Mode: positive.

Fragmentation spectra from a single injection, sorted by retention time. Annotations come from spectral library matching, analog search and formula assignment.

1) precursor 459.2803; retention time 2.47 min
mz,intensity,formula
87.045,4,C4H7O2+
89.058,71,
90.062,5,
133.086,100,C6H13O3+ from *CCOCCOCCO
134.090,6,
177.112,57,C8H17O4+ from *CCOCCOCCOCCO
221.140,14,
265.164,8,C12H25O6+ from *CCOCCOCCOCCOCCOCCO
266.168,3,
283.176,3,
309.191,3,C14H29O7+ from *CCOCCOCCOCCOCCOCCOCCO
371.225,5,C16H35O9+ from *OCCOCCOCCOCCOCCOCCOCCOCCO
415.250,7,
459.280,82,C20H43O11+ precursor
Identity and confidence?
decaethylene glycol, C20H42O11, [M+H]+, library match (level 2). SMILES OCCOCCOCCOCCOCCOCCOCCOCCOCCOCCO

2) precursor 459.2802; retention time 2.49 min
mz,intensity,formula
87.041,4,
89.058,72,
90.061,3,
133.085,100,C6H13O3+ from *CCOCCOCCO
134.090,6,
177.113,56,C8H17O4+ from *CCOCCOCCOCCO
178.115,6,
221.138,22,C10H21O5+ from *CCOCCOCCOCCOCCO
239.149,5,C10H23O6+ from *OCCOCCOCCOCCOCCO
265.164,7,C12H25O6+ from *CCOCCOCCOCCOCCOCCO
309.192,5,
371.223,5,
415.256,7,
459.281,79,C20H43O11+ precursor
What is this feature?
decaethylene glycol, C20H42O11, [M+H]+, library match (level 2). SMILES C(COCCOCCOCCO)OCCOCCOCCOCCOCCOCCO

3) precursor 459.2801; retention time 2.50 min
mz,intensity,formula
87.041,4,
89.058,80,
133.085,94,C6H13O3+ from *CCOCCOCCO
134.089,6,
177.112,58,C8H17O4+ from *CCOCCOCCOCCO
178.115,4,
221.138,18,C10H21O5+ from *CCOCCOCCOCCOCCO
265.164,9,C12H25O6+ from *CCOCCOCCOCCOCCOCCO
283.177,5,
309.189,5,
327.199,4,
371.229,8,
415.252,10,C18H39O10+ (C2H4O lost)
459.281,100,C20H43O11+ precursor
What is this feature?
Neutral formula C20H42O11 ([M+H]+); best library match decaethylene glycol, SMILES OCCOCCOCCOCCOCCOCCOCCOCCOCCOCCO.

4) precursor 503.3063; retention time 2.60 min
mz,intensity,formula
87.043,8,
89.058,72,
131.070,5,C6H11O3+
133.085,100,C6H13O3+ from *CCOCCOCCO
134.089,8,
175.096,6,C8H15O4+
177.112,60,C8H17O4+ from *CCOCCOCCOCCO
178.116,5,
221.139,21,
265.166,8,
309.191,5,
415.254,5,
459.277,6,
503.306,92,C22H47O12+ precursor
What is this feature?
Level 2: undecaethylene glycol | C22H46O12 | [M+H]+ | C(COCCOCCO)OCCOCCOCCOCCOCCOCCOCCOCCO

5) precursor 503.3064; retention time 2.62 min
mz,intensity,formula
87.043,6,C4H7O2+
89.058,71,
103.039,4,C4H7O3+
133.086,100,C6H13O3+ from *CCOCCOCCO
134.092,13,
175.097,7,C8H15O4+
177.112,64,C8H17O4+ from *CCOCCOCCOCCO
178.114,7,
221.139,23,
265.166,9,
371.225,4,
415.256,6,
459.280,8,C20H43O11+ (C2H4O lost)
503.304,76,C22H47O12+ precursor
What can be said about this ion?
Best structure, with high confidence: undecaethylene glycol, OCCOCCOCCOCCOCCOCCOCCOCCOCCOCCOCCO (C22H46O12, [M+H]+). Likely class: Organooxygen compounds. Estimated probability 0.95.
Chance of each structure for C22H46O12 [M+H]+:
  undecaethylene glycol, OCCOCCOCCOCCOCCOCCOCCOCCOCCOCCOCCO 95%
  something else 5%

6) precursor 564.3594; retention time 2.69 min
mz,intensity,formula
87.043,3,
89.059,35,
133.085,36,C6H13O3+ from *CCOCCOCCO
134.088,3,
177.111,13,C8H17O4+ from *CCOCCOCCOCCO
221.138,7,C10H21O5+ from *CCOCCOCCOCCOCCO
265.164,3,
267.157,3,
307.153,2,
309.190,3,C14H29O7+ from *CCOCCOCCOCCOCCOCCOCCO
547.333,77,C24H51O13+ (NH3 lost)
548.335,19,
549.340,6,
564.358,100,C24H54NO13+ precursor
What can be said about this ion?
Best structure, with high confidence: dodecaethylene glycol, OCCOCCOCCOCCOCCOCCOCCOCCOCCOCCOCCOCCO (C24H50O13, [M+NH4]+). Estimated probability 0.96.
Chance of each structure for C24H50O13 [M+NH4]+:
  dodecaethylene glycol, OCCOCCOCCOCCOCCOCCOCCOCCOCCOCCOCCOCCO 96%
  something else 4%

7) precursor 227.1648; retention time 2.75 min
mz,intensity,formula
107.085,8,C8H11+
109.100,57,
121.102,10,C9H13+
123.081,26,C8H11O+
125.096,9,C8H13O+
127.111,100,C8H15O+
133.100,15,C10H13+ (C3H10O3 lost)
149.133,18,C11H17+ (C2H6O3 lost)
151.113,26,
167.143,12,C11H19O+ (C2H4O2 lost)
173.133,13,C13H17+ (3 H2O lost)
191.144,28,
209.154,98,C13H21O2+ (H2O lost)
227.164,54,C13H23O3+ precursor
Which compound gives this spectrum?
C13H23O3+; most likely C13H22O3 as [M+H]+. No structure assigned. Estimated probability 0.96.

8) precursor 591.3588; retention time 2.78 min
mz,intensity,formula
89.059,47,C4H9O2+ from *CCOCCO
131.074,4,
133.085,79,C6H13O3+ from *CCOCCOCCO
134.091,5,
177.112,38,C8H17O4+ from *CCOCCOCCOCCO
178.116,5,
219.124,5,
221.139,17,C10H21O5+ from *CCOCCOCCOCCOCCO
265.166,9,
309.191,7,C14H29O7+ from *CCOCCOCCOCCOCCOCCOCCO
353.217,8,C16H33O8+ from *CCOCCOCCOCCOCCOCCOCCOCCO
397.244,6,C18H37O9+ from *CCOCCOCCOCCOCCOCCOCCOCCOCCO
547.331,5,C24H51O13+ (C2H4O lost)
591.359,100,C26H55O14+ precursor
Identity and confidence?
Best structure, with high confidence: HO-PEG13-OH, OCCOCCOCCOCCOCCOCCOCCOCCOCCOCCOCCOCCOCCO (C26H54O14, [M+H]+). Estimated probability 0.92.
Chance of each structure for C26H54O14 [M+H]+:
  HO-PEG13-OH, OCCOCCOCCOCCOCCOCCOCCOCCOCCOCCOCCOCCOCCO 92%
  something else 8%

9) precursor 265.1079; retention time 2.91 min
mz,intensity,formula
115.052,10,
117.069,13,C9H9+
145.065,27,C10H9O+
156.057,9,
173.060,61,C11H9O2+ (C3H8O3 lost)
174.066,8,
190.063,39,C11H10O3+•
203.070,12,C12H11O3+ (C2H6O2 lost)
205.086,100,C12H13O3+ (C2H4O2 lost)
206.088,24,
209.118,16,
217.087,41,
218.088,9,
235.099,10,
Best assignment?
Composition C14H17O5+; not identified further. Estimated probability 1.00.

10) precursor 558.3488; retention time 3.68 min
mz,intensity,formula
125.095,8,C8H13O+
133.084,13,
215.128,100,C11H19O4+
216.130,12,
259.155,17,C16H21NO2+•
303.184,20,
347.214,8,
523.312,30,C25H47O11+ (H2O + NH3 lost)
524.319,16,
541.322,28,C25H49O12+ (NH3 lost)
542.337,8,
556.247,10,
556.326,9,
558.350,51,C25H52NO12+ precursor
Identity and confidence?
C25H52NO12+; most likely C25H48O12 as [M+NH4]+. No structure assigned. Estimated probability 0.92.
Chance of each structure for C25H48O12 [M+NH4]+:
  O=C(O)CCCCCCCC(=O)OCCOCCOCCOCCOCCOCCOCCOCCO (in silico) 15%
  O=C(CCCCCCCC(=O)OCCOCCOCCOCCO)OCCOCCOCCOCCO (in silico) 6%
  something else 79%

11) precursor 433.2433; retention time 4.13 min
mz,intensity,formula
97.100,9,C7H13+
125.096,23,C8H13O+
153.094,3,
171.102,18,C9H15O3+
189.115,12,
227.128,65,C12H19O4+
228.132,7,
245.139,100,C12H21O5+
246.143,9,
397.224,17,
398.230,3,
415.232,50,C21H35O8+ (H2O lost)
416.239,9,
431.244,3,
Identity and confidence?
Best ion formula, uncertain: C21H37O9+.

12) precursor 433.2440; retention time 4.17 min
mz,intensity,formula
97.100,11,C7H13+
107.086,3,
125.095,25,C8H13O+
153.091,4,C9H13O2+
171.101,18,C9H15O3+
189.113,16,
227.128,100,C12H19O4+
228.132,11,
245.139,58,C12H21O5+
246.142,6,
397.222,25,C21H33O7+ (2 H2O lost)
398.226,6,
415.233,88,C21H35O8+ (H2O lost)
416.235,14,
Annotation?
Best ion formula, uncertain: C21H37O9+.

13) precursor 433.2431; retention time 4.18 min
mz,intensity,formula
97.101,8,C7H13+
125.095,25,C8H13O+
126.097,3,
153.091,4,
171.102,21,C9H15O3+
189.112,13,C9H17O4+
227.128,100,C12H19O4+
228.133,13,
245.139,67,C12H21O5+
246.143,10,
397.223,30,
398.228,4,
415.232,88,C21H35O8+ (H2O lost)
416.236,17,
What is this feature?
Best ion formula, uncertain: C21H37O9+.

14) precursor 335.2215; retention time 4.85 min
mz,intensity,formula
81.069,8,
89.060,20,
133.100,11,
195.122,10,
201.164,100,C15H21+
202.167,12,
227.128,10,C12H19O4+
247.169,26,C16H23O2+ (C4H8O2 lost)
263.083,14,
271.204,15,C19H27O+ (CH2O2 + H2O lost)
273.216,10,
287.200,11,C19H27O2+ (CH4O2 lost)
333.205,51,
335.219,86,C20H31O4+ precursor
Annotation?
Composition C20H31O4+; not identified further. Estimated probability 0.99.

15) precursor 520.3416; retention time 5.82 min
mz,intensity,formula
104.107,9,C5H14NO+
124.998,4,
184.073,52,C5H15NO4P+
185.080,7,C9H13O4+
263.243,6,
307.264,12,C20H35O2+
472.182,8,
513.294,5,
513.788,5,
517.316,51,
517.818,24,
518.317,10,
518.816,5,
520.339,100,C26H51NO7P+ precursor
Annotation?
lysophosphatidylcholine; LPC 18:2; C26H50NO7P; [M+H]+.

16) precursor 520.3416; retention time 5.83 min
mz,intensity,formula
104.106,18,
133.087,4,
184.074,48,C5H15NO4P+
263.234,4,
307.268,6,
454.170,4,
472.193,4,
502.331,5,
513.788,4,
517.267,5,
517.314,18,
517.820,9,
518.324,10,
520.340,100,C26H51NO7P+ precursor
Which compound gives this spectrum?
[M+H]+ of LPC 18:2, C26H50NO7P (rule-based lipid annotation).

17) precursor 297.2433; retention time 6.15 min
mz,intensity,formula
81.069,17,
83.083,9,
93.068,11,
95.085,18,C7H11+
109.101,23,C8H13+
123.115,22,
127.111,20,C8H15O+
133.100,10,C10H13+
153.126,13,C10H17O+
169.123,89,C10H17O2+
233.225,8,C17H29+ (CH2O2 + H2O lost)
251.238,12,
279.231,100,C18H31O2+ (H2O lost)
280.235,27,
Best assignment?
Composition C18H33O3+; not identified further. Estimated probability 1.00.

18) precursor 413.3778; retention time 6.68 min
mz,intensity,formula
97.101,6,C7H13+
133.102,8,
135.117,6,C10H15+
147.116,7,C11H15+
157.106,6,
159.118,15,
161.135,7,
175.149,6,
187.150,7,
199.149,6,C15H19+
227.179,7,C17H23+
395.367,43,C29H47+ (H2O lost)
396.363,6,
413.378,100,C29H49O+ precursor
Identity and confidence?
Composition C29H49O+; not identified further. Estimated probability 0.99.

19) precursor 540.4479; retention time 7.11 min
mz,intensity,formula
85.100,24,
89.059,42,
133.085,37,
177.111,39,
309.282,20,
327.199,16,
523.422,100,C28H59O8+ (NH3 lost)
524.421,48,
525.426,10,
537.343,11,
538.330,22,
538.373,10,
538.827,14,
540.447,93,C28H62NO8+ precursor
Annotation?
C28H62NO8+; most likely C28H58O8 as [M+NH4]+. No structure assigned. Estimated probability 0.91.
Chance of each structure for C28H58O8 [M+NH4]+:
  CCCCCCCCCCCCCCOCCOCCOCCOCCOCCOCCOCCO 46%
  something else 54%

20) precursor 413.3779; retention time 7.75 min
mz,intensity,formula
119.085,10,C9H11+
121.100,9,C9H13+
131.084,10,
145.102,11,
159.116,18,C12H15+
171.116,7,C13H15+
177.125,7,
201.165,7,
219.176,9,
231.172,6,
255.208,7,
395.365,65,C29H47+ (H2O lost)
396.371,18,
413.378,100,C29H49O+ precursor
Annotation?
Composition C29H49O+; not identified further. Estimated probability 1.00.
Chance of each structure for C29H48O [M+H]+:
  C=CCC(C)CCCC(C)C1CCC2C3=C(CCC21C)C1(C)CCC(O)CC1CC3 13%
  CC(C)CCCC(C)C1C(O)CC2C3=C(CCC21C)C1(C)CCCC(C)(C)C1=CC3 6%
  CC(C)CCCC(C)C1CCC2C3=CC=C4CCC(O)CCC4(C)C(CCC21C)C3 6%
  something else 75%

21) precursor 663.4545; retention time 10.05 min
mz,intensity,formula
251.049,10,
307.112,8,
327.076,32,C18H16O4P+
383.141,55,C22H24O4P+
384.144,14,
439.204,53,C26H32O4P+
440.202,14,
495.264,93,C30H40O4P+
496.271,33,
551.329,69,C34H48O4P+
552.330,30,
607.389,51,C38H56O4P+ (C4H8 lost)
608.396,20,C38H57O4P+•
663.452,100,C42H64O4P+ precursor
Annotation?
Neutral formula C42H63O4P ([M+H]+); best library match Tris(2,4-di-tert-butylphenyl)phosphate, SMILES CC(C)(C)c1ccc(OP(=O)(Oc2ccc(C(C)(C)C)cc2C(C)(C)C)Oc2ccc(C(C)(C)C)cc2C(C)(C)C)c(C(C)(C)C)c1.
